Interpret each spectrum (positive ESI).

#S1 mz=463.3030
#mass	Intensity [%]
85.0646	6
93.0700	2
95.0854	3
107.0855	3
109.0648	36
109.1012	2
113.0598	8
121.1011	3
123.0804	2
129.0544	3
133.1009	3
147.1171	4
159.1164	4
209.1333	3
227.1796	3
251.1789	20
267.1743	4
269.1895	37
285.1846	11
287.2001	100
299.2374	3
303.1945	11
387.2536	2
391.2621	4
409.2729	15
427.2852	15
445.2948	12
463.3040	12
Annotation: Composition C27H43O6+; not identified further. (p = 0.97). Retention time: 4.6 min.
Peak assignments: 85.0646 C5H9O+; 109.0648 C7H9O+; 113.0598 C6H9O2+; 251.1789 C19H23+; 269.1895 C19H25O+ loss of C8H18O5; 285.1846 C19H25O2+ loss of C8H18O4; 287.2001 C19H27O2+ loss of C8H16O4; 303.1945 C19H27O3+ loss of C8H16O3; 409.2729 C27H37O3+ loss of 3 H2O; 427.2852 C27H39O4+ loss of 2 H2O; 445.2948 C27H41O5+ loss of H2O; 463.3040 C27H43O6+ (precursor)

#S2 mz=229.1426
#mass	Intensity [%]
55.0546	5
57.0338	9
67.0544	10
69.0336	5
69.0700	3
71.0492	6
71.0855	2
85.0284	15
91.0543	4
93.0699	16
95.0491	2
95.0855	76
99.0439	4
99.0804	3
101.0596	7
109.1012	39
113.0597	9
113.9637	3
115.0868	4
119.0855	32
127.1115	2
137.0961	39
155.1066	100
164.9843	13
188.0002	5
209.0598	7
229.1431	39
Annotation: C12H21O4+; most likely C12H20O4 as [M+H]+. No structure assigned. (p = 0.94). Retention time: 4.6 min.
Peak assignments: 55.0546 C4H7+ loss of C8H14O4; 57.0338 C3H5O+ loss of C9H16O3; 67.0544 C5H7+ loss of C7H14O4; 69.0336 C4H5O+ loss of C8H16O3; 71.0492 C4H7O+ loss of C8H14O3; 85.0284 C4H5O2+ loss of C8H16O2; 91.0543 C7H7+ loss of C5H14O4; 93.0699 C7H9+ loss of C5H12O4; 95.0855 C7H11+ loss of C5H10O4; 101.0596 C5H9O2+ loss of C7H12O2; 109.1012 C8H13+ loss of C4H8O4; 113.0597 C6H9O2+ loss of C6H12O2; 119.0855 C9H11+ loss of C3H10O4; 137.0961 C9H13O+ loss of C3H8O3; 155.1066 C9H15O2+ loss of C3H6O2; 229.1431 C12H21O4+ (precursor)

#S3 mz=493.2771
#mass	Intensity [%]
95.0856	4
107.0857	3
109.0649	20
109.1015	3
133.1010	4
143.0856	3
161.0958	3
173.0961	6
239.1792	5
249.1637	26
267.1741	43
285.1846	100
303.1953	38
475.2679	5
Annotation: Composition C27H41O8+; not identified further. (p = 0.93). Retention time: 4.7 min.
Peak assignments: 95.0856 C7H11+; 109.0649 C7H9O+; 133.1010 C10H13+; 173.0961 C12H13O+; 239.1792 C18H23+; 249.1637 C19H21+; 267.1741 C19H23O+; 285.1846 C19H25O2+; 303.1953 C19H27O3+ loss of C8H14O5; 475.2679 C27H39O7+ loss of H2O

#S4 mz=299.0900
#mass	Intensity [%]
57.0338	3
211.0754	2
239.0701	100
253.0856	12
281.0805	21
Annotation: Composition C17H15O5+; not identified further. (p = 1.00). Retention time: 4.7 min.
Peak assignments: 239.0701 C15H11O3+ loss of C2H4O2; 253.0856 C16H13O3+ loss of CH2O2; 281.0805 C17H13O4+ loss of H2O

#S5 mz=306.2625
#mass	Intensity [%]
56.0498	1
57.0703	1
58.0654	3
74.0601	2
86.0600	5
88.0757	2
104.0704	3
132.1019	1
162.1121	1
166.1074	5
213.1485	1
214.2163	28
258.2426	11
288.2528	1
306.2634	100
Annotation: Tentative composition C16H36NO4+. (p = 0.89). Retention time: 4.8 min.
Peak assignments: 58.0654 C3H8N+; 74.0601 C3H8NO+; 86.0600 C4H8NO+; 88.0757 C4H10NO+; 104.0704 C4H10NO2+; 162.1121 C7H16NO3+ loss of C9H20O; 166.1074 C6H16NO4+ loss of C10H20; 214.2163 C13H28NO+ loss of C3H8O3; 258.2426 C15H32NO2+ loss of CH4O2; 288.2528 C16H34NO3+ loss of H2O; 306.2634 C16H36NO4+ (precursor)
Ranked candidates for C16H35NO4 [M+H]+: 3-[decyl(2,3-dihydroxypropyl)amino]propane-1,2-diol, CCCCCCCCCCN(CC(O)CO)CC(O)CO 0.09; CCCCCCCCCC[N+]([O-])(CCO)CCOCCO (in silico) 0.06; other 0.85

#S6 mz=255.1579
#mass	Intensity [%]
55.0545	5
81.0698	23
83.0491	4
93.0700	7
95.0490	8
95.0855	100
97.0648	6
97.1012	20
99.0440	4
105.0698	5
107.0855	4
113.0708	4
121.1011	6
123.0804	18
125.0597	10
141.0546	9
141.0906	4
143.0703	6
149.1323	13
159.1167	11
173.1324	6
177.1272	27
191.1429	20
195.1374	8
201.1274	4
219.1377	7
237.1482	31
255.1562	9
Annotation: Composition C14H23O4+; not identified further. (p = 1.00). Retention time: 4.8 min.
Peak assignments: 55.0545 C4H7+; 81.0698 C6H9+ loss of C8H14O4; 93.0700 C7H9+ loss of C7H14O4; 95.0490 C6H7O+ loss of C8H16O3; 95.0855 C7H11+ loss of C7H12O4; 97.0648 C6H9O+ loss of C8H14O3; 97.1012 C7H13+ loss of C7H10O4; 99.0440 C5H7O2+ loss of C9H16O2; 105.0698 C8H9+ loss of C6H14O4; 107.0855 C8H11+ loss of C6H12O4; 121.1011 C9H13+ loss of C5H10O4; 123.0804 C8H11O+ loss of C6H12O3; 125.0597 C7H9O2+ loss of C7H14O2; 141.0546 C7H9O3+ loss of C7H14O; 143.0703 C7H11O3+ loss of C7H12O; 149.1323 C11H17+ loss of C3H6O4; 159.1167 C12H15+ loss of C2H8O4; 173.1324 C13H17+ loss of CH6O4; 177.1272 C12H17O+ loss of C2H6O3; 191.1429 C13H19O+ loss of CH2O2 + H2O; 195.1374 C12H19O2+ loss of C2H4O2; 201.1274 C14H17O+ loss of 3 H2O; 219.1377 C14H19O2+ loss of 2 H2O; 237.1482 C14H21O3+ loss of H2O; 255.1562 C14H23O4+ (precursor)

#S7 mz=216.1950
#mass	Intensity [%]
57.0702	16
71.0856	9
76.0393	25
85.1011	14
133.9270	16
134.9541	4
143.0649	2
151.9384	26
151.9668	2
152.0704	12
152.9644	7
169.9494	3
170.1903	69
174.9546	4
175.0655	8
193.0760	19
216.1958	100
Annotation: C12H26NO2+; most likely C12H25NO2 as [M+H]+. No structure assigned. (p = 1.00). Retention time: 4.8 min.
Peak assignments: 57.0702 C4H9+ loss of C8H17NO2; 71.0856 C5H11+ loss of C7H15NO2; 76.0393 C2H6NO2+ loss of C10H20; 85.1011 C6H13+ loss of C6H13NO2; 170.1903 C11H24N+ loss of CH2O2; 216.1958 C12H26NO2+ (precursor)
Ranked candidates for C12H25NO2 [M+H]+: 2-(decylamino)acetic acid, CCCCCCCCCCNCC(=O)O 0.30; other 0.70

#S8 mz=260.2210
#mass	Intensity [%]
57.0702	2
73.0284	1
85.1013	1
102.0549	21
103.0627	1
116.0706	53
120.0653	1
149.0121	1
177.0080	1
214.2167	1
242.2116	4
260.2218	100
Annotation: C14H30NO3+; most likely C14H29NO3 as [M+H]+. No structure assigned. (p = 0.90). Retention time: 4.8 min.
Peak assignments: 57.0702 C4H9+; 102.0549 C4H8NO2+ loss of C10H22O; 116.0706 C5H10NO2+ loss of C9H20O; 242.2116 C14H28NO2+ loss of H2O; 260.2218 C14H30NO3+ (precursor)

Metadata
Sample origin: Ceratotherium simum
Mass spectrometer: Q Exactive
Method: LC-MS/MS, Q Exactive, DDA
Material: feces
Extract: 50% methanol
Title: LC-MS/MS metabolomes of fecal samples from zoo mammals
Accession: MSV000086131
